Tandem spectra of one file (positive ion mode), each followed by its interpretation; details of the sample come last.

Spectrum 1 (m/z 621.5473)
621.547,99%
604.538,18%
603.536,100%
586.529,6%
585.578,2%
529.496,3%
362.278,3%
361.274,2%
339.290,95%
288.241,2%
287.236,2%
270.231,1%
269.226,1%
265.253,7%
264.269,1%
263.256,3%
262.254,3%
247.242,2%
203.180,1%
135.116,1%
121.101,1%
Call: Likely formula C39H72O5 ([M+H]+, ion C39H73O5+). Class: Glycerolipids. Estimated probability 0.99. tR 482 s.
Fragment ions: m/z 621.547 C39H73O5+ precursor; m/z 603.536 C39H71O4+ (H2O lost); m/z 339.290 C21H39O3+; m/z 265.253 C18H33O+

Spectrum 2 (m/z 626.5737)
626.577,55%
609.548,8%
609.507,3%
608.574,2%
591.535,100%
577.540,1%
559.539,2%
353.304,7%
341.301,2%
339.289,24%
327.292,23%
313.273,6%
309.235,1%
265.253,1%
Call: Formula only (level 4): ion C38H76NO5+; adduct uncertain. tR 494 s.
Fragment ions: m/z 626.577 C38H76NO5+ precursor; m/z 609.548 C38H73O5+ (NH3 lost); m/z 591.535 C38H71O4+ (H2O + NH3 lost); m/z 353.304 C22H41O3+; m/z 339.289 C21H39O3+; m/z 327.292 C23H37N+•; m/z 313.273 C19H37O3+

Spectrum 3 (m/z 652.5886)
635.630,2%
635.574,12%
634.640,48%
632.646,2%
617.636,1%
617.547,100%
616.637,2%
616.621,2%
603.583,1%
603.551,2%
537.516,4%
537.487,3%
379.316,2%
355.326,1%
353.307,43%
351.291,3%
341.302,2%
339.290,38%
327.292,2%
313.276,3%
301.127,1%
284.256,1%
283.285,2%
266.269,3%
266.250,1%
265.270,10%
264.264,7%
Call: Ion formula C40H78NO5+; adduct and structure open. Class: Glycerolipids. Estimated probability 0.99. tR 497 s.
Fragment ions: m/z 617.547 C40H73O4+ (H2O + NH3 lost); m/z 353.307 C25H39N+•; m/z 339.290 C21H39O3+

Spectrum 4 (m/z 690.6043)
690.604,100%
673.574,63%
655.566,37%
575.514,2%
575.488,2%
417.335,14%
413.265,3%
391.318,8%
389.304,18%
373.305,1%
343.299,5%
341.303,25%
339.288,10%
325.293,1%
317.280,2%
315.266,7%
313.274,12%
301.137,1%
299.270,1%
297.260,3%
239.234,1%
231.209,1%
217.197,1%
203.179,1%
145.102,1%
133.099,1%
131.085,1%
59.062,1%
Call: Fragments are those of a diacylglycerol. Mass fits DG 40:4, C43H76O5, as [M+NH4]+. tR 499 s.
Fragment ions: m/z 690.604 C43H80NO5+ precursor; m/z 673.574 C43H77O5+ (NH3 lost); m/z 655.566 C43H75O4+ (H2O + NH3 lost); m/z 417.335 C27H45O3+; m/z 389.304 C25H41O3+; m/z 343.299 C24H39O+; m/z 341.303 C21H41O3+; m/z 339.288 C21H39O3+; m/z 313.274 C19H37O3+

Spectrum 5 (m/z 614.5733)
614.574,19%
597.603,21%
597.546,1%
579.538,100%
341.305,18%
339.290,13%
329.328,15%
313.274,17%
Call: Tentative composition C37H76NO5+. tR 504 s.
Fragment ions: m/z 614.574 C37H76NO5+ precursor; m/z 579.538 C37H71O4+ (H2O + NH3 lost); m/z 341.305 C21H41O3+; m/z 313.274 C19H37O3+

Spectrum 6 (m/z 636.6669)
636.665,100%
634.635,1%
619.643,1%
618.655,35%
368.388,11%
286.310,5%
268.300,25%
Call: Ion formula C42H86NO2+; adduct and structure open. Estimated probability 1.00. tR 559 s.
Fragment ions: m/z 636.665 C42H86NO2+ precursor; m/z 618.655 C42H84NO+ (H2O lost); m/z 368.388 C24H50NO+; m/z 286.310 C18H40NO+; m/z 268.300 C18H38N+

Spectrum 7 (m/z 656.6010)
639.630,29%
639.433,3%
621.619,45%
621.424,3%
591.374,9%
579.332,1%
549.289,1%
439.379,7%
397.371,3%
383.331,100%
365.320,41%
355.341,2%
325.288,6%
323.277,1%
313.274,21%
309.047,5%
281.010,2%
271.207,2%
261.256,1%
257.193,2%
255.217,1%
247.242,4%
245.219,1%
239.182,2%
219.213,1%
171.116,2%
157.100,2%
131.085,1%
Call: Likely formula C43H74O3 ([M+NH4]+, ion C43H78NO3+). Class: Steroids and steroid derivatives. Estimated probability 0.93. tR 574 s.
Ranked candidates for C43H74O3 [M+NH4]+: CCCCCCCCCCCCCCCC(=O)OC1CCC2(C)C(=CC(=O)C3C2CCC2(C)C(C(C)CCCC(C)C)CCC32)C1 (in silico), p=7%; C=C1CCC(O)CC1=CC=C1CCCC2(C)C1CC(OC(=O)CCCCCCCCCCCCCCC)C2C(C)CCCC(C)C, p=5%; not listed, p=88%
Fragment ions: m/z 383.331 C27H43O+; m/z 325.288 C24H37+; m/z 313.274 C19H37O3+; m/z 247.242 C18H31+

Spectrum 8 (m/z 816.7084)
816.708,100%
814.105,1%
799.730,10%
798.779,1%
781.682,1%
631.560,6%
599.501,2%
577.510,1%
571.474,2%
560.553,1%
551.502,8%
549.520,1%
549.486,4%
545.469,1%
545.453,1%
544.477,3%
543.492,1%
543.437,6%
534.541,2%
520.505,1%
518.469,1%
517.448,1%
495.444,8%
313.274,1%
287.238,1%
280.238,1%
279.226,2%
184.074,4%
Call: Precursor ion composition C51H94NO6+; no structure assigned. tR 590 s.
Fragment ions: m/z 816.708 C51H94NO6+ precursor; m/z 599.501 C39H67O4+; m/z 571.474 C37H63O4+; m/z 551.502 C35H67O4+; m/z 549.486 C35H65O4+; m/z 518.469 C34H62O3+•; m/z 517.448 C30H61O6+; m/z 495.444 C34H57NO+•; m/z 313.274 C19H37O3+; m/z 287.238 C20H31O+; m/z 184.074 C9H12O4+•

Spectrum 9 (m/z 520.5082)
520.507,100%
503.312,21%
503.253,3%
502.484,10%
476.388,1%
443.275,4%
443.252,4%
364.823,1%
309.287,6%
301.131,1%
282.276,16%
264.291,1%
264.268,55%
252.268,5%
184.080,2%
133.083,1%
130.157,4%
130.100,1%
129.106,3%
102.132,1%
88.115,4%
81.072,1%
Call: Level 3: Cer 18:1;O2/16:0 | C34H67NO3 | [M+H-H2O]+. tR 596 s.
Fragment ions: m/z 520.507 C34H66NO2+ precursor; m/z 264.268 C18H34N+; m/z 252.268 C17H34N+

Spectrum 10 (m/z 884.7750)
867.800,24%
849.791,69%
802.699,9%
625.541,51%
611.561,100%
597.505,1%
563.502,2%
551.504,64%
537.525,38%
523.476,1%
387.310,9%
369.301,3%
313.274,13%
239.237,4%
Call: Tentative composition C56H102NO6+. tR 616 s.
Fragment ions: m/z 625.541 C38H73O6+; m/z 611.561 C38H75O5+; m/z 551.504 C35H67O4+; m/z 537.525 C35H69O3+; m/z 387.310 C22H43O5+; m/z 313.274 C19H37O3+

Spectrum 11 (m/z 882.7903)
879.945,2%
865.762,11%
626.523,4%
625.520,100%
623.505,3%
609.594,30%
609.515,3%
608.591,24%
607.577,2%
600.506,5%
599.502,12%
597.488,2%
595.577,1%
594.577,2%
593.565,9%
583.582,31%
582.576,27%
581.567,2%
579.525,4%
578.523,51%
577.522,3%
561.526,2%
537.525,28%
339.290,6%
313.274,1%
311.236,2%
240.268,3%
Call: Tentative composition C57H104NO5+. tR 640 s.
Fragment ions: m/z 865.762 C57H101O5+ (NH3 lost); m/z 625.520 C41H69O4+; m/z 609.594 C43H77O+; m/z 608.591 C43H76O+•; m/z 599.502 C39H67O4+; m/z 593.565 C42H73O+; m/z 583.582 C41H75O+; m/z 582.576 C41H74O+•; m/z 537.525 C35H69O3+; m/z 339.290 C21H39O3+

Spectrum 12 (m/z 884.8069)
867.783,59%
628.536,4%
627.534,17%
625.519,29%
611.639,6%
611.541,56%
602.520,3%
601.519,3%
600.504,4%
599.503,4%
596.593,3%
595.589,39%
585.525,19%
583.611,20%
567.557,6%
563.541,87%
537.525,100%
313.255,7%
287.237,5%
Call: Ion formula C57H106NO5+; adduct and structure open. Class: Glycerolipids. Estimated probability 0.99. tR 643 s.
Fragment ions: m/z 867.783 C57H103O5+ (NH3 lost); m/z 627.534 C41H71O4+; m/z 611.541 C41H71O3+; m/z 585.525 C39H69O3+; m/z 563.541 C37H71O3+; m/z 537.525 C35H69O3+; m/z 287.237 C20H31O+

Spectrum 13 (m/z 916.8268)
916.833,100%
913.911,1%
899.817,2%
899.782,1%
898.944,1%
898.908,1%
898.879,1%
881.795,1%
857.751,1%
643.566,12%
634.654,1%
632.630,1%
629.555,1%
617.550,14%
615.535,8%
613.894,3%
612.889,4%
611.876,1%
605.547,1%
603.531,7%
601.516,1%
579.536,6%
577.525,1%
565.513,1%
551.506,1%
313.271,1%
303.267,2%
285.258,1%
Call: Likely formula C58H106O6 ([M+NH4]+, ion C58H110NO6+). Class: Glycerolipids. Estimated probability 0.98. tR 645 s.
Fragment ions: m/z 916.833 C58H110NO6+ precursor; m/z 881.795 C58H105O5+ (H2O + NH3 lost); m/z 643.566 C42H75O4+; m/z 617.550 C40H73O4+; m/z 615.535 C40H71O4+; m/z 605.547 C39H73O4+; m/z 603.531 C39H71O4+; m/z 601.516 C39H69O4+; m/z 579.536 C37H71O4+; m/z 551.506 C35H67O4+; m/z 303.267 C21H35O+; m/z 285.258 C21H33+

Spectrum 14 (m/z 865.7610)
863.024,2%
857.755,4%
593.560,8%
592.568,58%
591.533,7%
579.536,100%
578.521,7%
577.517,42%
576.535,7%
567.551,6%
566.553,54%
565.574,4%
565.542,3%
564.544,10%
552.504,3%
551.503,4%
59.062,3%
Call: Tentative composition C55H102NaO5+. tR 648 s.
Fragment ions: m/z 593.560 C40H74NaO+; m/z 579.536 C37H71O4+; m/z 567.551 C40H71O+; m/z 565.574 C41H73+

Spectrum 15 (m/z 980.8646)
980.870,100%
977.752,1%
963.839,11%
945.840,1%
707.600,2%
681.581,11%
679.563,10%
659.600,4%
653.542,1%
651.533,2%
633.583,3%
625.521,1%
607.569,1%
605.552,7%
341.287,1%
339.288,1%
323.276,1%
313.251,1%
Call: Ion formula C63H114NO6+; adduct and structure open. Class: Glycerolipids. Estimated probability 0.99. tR 649 s.
Fragment ions: m/z 980.870 C63H114NO6+ precursor; m/z 963.839 C63H111O6+ (NH3 lost); m/z 707.600 C47H79O4+; m/z 681.581 C45H77O4+; m/z 679.563 C45H75O4+; m/z 651.533 C43H71O4+; m/z 633.583 C41H77O4+; m/z 625.521 C41H69O4+; m/z 605.552 C39H73O4+; m/z 339.288 C21H39O3+; m/z 313.251 C22H33O+

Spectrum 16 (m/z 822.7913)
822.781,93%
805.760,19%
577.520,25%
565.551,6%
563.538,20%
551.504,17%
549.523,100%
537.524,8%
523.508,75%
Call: Tentative composition C52H104NO5+. tR 649 s.
Fragment ions: m/z 822.781 C52H104NO5+ precursor; m/z 805.760 C52H101O5+ (NH3 lost); m/z 563.538 C37H71O3+; m/z 551.504 C35H67O4+; m/z 549.523 C36H69O3+; m/z 537.524 C35H69O3+; m/z 523.508 C34H67O3+

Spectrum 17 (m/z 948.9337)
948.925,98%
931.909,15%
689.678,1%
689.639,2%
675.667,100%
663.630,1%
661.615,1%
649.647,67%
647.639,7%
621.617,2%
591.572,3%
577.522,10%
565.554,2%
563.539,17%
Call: Tentative composition C61H122NO5+. tR 720 s.
Fragment ions: m/z 948.925 C61H122NO5+ precursor; m/z 931.909 C61H119O5+ (NH3 lost); m/z 675.667 C45H87O3+; m/z 649.647 C43H85O3+; m/z 563.539 C37H71O3+

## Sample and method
Sample origin: Mus musculus
This injection: method: QTOF positive mode; treatment: palmitate + oleate; genotype: RAGE knockout; material: macrophages
Data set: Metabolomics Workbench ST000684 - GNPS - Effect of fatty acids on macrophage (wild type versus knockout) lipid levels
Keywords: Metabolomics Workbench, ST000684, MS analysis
